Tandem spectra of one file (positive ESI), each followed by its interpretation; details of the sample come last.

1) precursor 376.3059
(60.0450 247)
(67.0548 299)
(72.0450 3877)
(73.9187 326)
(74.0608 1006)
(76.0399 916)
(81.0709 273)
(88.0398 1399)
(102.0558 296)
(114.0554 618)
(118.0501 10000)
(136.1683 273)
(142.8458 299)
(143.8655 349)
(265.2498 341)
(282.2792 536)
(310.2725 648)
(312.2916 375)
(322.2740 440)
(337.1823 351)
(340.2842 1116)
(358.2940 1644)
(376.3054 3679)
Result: Fragment formulas: 340.2842 C20H38NO3+, 118.0501 C4H8NO3+, 88.0398 C3H6NO2+, 76.0399 C2H6NO2+, 74.0608 C3H8NO+, 72.0450 C3H6NO+. Ion C20H42NO5+, likely [M+H]+ of C20H41NO5; structure open. Likely class: Carboxylic acids and derivatives. RT 5.8 min.
Structure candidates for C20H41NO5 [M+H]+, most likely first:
CCCCCCCCCCCCCCC(O)C(O)C(CO)NCC(=O)O (in silico) (0.19)
none of these (0.81)

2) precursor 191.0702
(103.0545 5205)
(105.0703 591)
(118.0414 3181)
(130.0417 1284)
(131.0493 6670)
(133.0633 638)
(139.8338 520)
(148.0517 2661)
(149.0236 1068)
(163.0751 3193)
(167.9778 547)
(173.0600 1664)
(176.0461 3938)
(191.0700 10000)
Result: Fragments: 131.0493 C9H7O+, 103.0545 C8H7+. The ion is C11H11O3+. RT 4.9 min.

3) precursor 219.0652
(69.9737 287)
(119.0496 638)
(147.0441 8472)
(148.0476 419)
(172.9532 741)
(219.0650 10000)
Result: The ion is C12H11O4+. Likely class: Cinnamic acids and derivatives. RT 5.2 min.

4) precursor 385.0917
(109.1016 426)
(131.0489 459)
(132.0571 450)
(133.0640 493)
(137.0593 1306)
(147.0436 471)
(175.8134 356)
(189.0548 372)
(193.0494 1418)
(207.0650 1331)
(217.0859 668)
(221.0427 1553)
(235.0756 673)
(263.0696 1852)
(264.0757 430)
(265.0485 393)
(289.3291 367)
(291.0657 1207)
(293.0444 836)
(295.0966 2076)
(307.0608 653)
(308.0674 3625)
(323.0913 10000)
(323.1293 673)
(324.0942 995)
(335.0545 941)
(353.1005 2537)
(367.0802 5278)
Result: The ion is C20H17O8+. RT 4.4 min.
Structure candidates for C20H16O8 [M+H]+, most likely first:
COc1cc(-c2oc3c(OC)cc(C=CC(=O)O)cc3c2C(=O)O)ccc1O (0.12)
none of these (0.88)

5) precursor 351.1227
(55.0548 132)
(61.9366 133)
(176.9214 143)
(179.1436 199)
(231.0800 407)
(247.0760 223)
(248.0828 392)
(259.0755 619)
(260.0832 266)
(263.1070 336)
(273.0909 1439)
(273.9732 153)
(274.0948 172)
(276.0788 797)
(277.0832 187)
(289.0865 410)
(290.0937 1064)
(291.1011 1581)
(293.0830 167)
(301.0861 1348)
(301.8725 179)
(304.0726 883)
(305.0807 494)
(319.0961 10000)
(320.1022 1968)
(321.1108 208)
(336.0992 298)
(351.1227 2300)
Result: Fragment formulas: 319.0961 C20H15O4+, 301.0861 C20H13O3+, 291.1011 C19H15O3+, 273.0909 C19H13O2+. The ion is C21H19O5+. RT 4.9 min.

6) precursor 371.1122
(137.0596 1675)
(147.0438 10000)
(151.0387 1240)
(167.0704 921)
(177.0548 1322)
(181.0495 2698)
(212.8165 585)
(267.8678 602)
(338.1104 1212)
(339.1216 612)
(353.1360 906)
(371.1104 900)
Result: Fragments: 181.0495 C9H9O4+, 177.0548 C10H9O3+, 167.0704 C9H11O3+, 151.0387 C8H7O3+, 147.0438 C9H7O2+, 137.0596 C8H9O2+. Ion C20H19O7+, likely [M+H]+ of C20H18O7; structure open. Likely class: Cinnamic acids and derivatives. RT 4.5 min.

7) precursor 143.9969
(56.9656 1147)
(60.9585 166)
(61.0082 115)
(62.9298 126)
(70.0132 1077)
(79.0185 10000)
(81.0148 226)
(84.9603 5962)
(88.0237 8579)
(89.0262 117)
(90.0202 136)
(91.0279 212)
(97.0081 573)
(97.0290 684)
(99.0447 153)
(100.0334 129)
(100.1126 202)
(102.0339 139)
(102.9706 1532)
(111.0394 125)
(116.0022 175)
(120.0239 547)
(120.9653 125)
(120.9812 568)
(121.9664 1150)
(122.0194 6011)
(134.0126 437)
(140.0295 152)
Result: Unknown. RT 5.5 min.

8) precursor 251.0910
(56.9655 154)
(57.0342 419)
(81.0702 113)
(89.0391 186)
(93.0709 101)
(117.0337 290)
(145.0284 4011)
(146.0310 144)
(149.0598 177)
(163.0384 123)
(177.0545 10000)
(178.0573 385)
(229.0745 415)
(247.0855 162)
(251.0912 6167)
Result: Assigned ions: 177.0545 C10H9O3+, 145.0284 C9H5O2+, 57.0342 C3H5O+. The ion is C13H15O5+. Likely class: Cinnamic acids and derivatives. RT 4.4 min.
Structure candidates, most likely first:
COc1cc(C=CC(=O)OCC2CO2)ccc1O as [M+H]+ (0.17)
1-feruloyl-glycerol, COc1cc(C=CC(=O)OCC(O)CO)ccc1O as [M+H-H2O]+ (0.16)
none of these (0.67)

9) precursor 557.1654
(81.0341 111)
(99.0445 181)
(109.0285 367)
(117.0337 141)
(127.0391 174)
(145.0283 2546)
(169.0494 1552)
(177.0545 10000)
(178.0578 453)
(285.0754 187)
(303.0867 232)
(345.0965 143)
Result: Assigned ions: 177.0545 C10H9O3+, 169.0494 C8H9O4+, 145.0283 C9H5O2+. The ion is C28H29O12+. Likely class: Cinnamic acids and derivatives. RT 4.8 min.

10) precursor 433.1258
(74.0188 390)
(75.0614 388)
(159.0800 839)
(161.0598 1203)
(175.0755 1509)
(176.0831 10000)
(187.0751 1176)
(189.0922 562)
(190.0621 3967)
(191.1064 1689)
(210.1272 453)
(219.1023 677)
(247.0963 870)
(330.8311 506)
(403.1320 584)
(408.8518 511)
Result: Unassigned. RT 5.5 min.

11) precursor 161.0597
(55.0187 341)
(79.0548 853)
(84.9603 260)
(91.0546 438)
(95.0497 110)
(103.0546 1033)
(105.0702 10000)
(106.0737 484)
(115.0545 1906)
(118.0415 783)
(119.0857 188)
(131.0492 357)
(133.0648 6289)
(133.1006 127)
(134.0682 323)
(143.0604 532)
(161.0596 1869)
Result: Peaks explained: 133.0648 C9H9O+, 105.0702 C8H9+. The ion is C10H9O2+. RT 5.4 min.

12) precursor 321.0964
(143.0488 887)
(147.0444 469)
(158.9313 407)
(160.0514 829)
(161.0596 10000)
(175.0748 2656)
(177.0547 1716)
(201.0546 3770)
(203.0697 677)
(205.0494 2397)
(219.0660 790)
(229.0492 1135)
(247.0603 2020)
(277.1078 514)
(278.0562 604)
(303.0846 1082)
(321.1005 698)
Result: Assigned ions: 247.0603 C13H11O5+, 205.0494 C11H9O4+, 201.0546 C12H9O3+, 177.0547 C10H9O3+, 175.0748 C11H11O2+, 161.0596 C10H9O2+. The ion is C16H17O7+. RT 4.5 min.

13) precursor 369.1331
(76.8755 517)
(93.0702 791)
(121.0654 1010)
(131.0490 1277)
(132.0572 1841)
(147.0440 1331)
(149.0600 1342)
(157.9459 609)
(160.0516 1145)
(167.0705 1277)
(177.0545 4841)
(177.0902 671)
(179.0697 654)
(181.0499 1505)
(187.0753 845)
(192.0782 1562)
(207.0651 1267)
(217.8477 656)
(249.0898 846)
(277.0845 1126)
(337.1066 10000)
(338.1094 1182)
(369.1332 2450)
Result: Peaks explained: 337.1066 C20H17O5+, 181.0499 C9H9O4+, 177.0545 C10H9O3+. The ion is C21H21O6+. RT 4.5 min.

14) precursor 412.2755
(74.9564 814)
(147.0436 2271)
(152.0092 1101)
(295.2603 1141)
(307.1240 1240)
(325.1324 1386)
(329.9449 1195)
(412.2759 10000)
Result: Unknown. RT 5.1 min.

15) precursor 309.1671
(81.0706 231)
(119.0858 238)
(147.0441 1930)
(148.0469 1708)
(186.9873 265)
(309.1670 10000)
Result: The ion is C15H26NaO5+. Another ion of the same compound would help confirm this. RT 4.4 min.

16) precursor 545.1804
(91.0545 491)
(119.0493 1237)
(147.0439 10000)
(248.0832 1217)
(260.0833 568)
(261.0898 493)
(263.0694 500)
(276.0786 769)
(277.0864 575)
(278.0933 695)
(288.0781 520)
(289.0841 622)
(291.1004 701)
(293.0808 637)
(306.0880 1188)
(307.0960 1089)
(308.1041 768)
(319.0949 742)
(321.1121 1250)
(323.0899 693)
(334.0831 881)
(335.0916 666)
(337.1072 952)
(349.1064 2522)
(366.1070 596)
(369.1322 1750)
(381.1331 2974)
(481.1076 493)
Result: Main product ions: 381.1331 C22H21O6+, 147.0439 C9H7O2+. The ion is C31H29O9+. RT 4.8 min.

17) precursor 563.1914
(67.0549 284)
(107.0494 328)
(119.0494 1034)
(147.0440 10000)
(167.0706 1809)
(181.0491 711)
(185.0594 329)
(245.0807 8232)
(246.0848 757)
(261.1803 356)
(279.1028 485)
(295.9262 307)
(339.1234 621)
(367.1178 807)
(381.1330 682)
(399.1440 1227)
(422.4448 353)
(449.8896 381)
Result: Main product ions: 245.0807 C14H13O4+, 147.0440 C9H7O2+. The ion is C31H31O10+. RT 5.1 min.
Structure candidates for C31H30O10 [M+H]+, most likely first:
COC(=O)C=Cc1cc(OC)c2c(c1)C(COC(=O)C=Cc1ccc(O)cc1)C(c1cc(OC)c(O)c(OC)c1)O2 (in silico) (0.08)
COc1cc(C=C(C=O)C(=Cc2cc(OC)c(O)c(OC)c2)COC(=O)C=Cc2ccc(O)cc2)cc(OC)c1O (in silico) (0.06)
none of these (0.86)

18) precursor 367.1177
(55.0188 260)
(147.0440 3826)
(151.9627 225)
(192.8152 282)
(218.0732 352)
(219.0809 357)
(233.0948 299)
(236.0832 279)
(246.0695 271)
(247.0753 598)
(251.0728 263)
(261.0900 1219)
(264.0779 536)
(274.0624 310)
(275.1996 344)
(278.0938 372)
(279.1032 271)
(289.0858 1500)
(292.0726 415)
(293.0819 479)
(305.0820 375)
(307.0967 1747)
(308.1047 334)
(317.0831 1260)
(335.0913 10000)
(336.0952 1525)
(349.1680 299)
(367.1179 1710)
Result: Peaks explained: 335.0913 C20H15O5+, 147.0440 C9H7O2+. Ion C21H19O6+, likely [M+H]+ of C21H18O6; structure open. RT 5.2 min.

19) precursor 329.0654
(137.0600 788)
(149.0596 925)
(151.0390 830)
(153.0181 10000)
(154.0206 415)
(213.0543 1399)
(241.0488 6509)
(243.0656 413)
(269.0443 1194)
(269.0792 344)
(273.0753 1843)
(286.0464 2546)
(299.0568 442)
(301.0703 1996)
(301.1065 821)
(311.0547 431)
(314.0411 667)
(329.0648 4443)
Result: Assigned ions: 301.0703 C16H13O6+, 273.0753 C15H13O5+, 153.0181 C7H5O4+. The ion is C17H13O7+. RT 4.7 min.

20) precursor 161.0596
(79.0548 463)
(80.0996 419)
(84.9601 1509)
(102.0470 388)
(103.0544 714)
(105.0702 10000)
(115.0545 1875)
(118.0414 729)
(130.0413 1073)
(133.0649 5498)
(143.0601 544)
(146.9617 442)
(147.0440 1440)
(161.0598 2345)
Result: Fragments: 147.0440 C9H7O2+, 133.0649 C9H9O+, 115.0545 C9H7+, 105.0702 C8H9+. The ion is C10H9O2+. May be an in-source fragment. RT 4.9 min.

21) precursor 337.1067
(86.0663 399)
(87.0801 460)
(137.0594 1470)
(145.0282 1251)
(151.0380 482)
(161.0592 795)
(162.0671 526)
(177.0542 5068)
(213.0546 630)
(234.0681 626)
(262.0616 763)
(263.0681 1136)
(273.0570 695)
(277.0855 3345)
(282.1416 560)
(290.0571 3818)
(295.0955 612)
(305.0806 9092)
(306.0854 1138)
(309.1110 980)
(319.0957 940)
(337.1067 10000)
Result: Fragments: 305.0806 C19H13O4+, 277.0855 C18H13O3+, 177.0542 C10H9O3+, 161.0592 C10H9O2+, 145.0282 C9H5O2+, 137.0594 C8H9O2+. The ion is C20H17O5+. RT 4.7 min.
Structure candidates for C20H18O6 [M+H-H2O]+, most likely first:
COc1cc(C=C(C=O)Oc2ccc(C=CC=O)cc2OC)ccc1O (0.09)
COc1cc(C2Oc3c(OC)cc(C=CC=O)cc3C2C=O)ccc1O (0.09)
COc1cc(C=C(C=O)c2c(C=CC=O)ccc(OC)c2O)ccc1O (0.06)
none of these (0.76)

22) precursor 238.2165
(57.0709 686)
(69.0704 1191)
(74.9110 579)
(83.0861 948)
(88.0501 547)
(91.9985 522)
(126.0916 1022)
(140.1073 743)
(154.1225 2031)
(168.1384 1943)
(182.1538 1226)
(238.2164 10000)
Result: Ion C15H28NO+, likely [M+H]+ of C15H27NO; structure open. RT 5.5 min.

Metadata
Mass spectrometer: Q Exactive
Study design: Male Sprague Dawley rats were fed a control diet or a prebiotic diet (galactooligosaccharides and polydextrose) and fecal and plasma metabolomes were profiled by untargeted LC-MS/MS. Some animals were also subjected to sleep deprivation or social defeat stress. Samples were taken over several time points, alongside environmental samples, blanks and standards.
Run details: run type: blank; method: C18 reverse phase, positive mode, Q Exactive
Dataset: ONR Primary - Stool and Plasma
MassIVE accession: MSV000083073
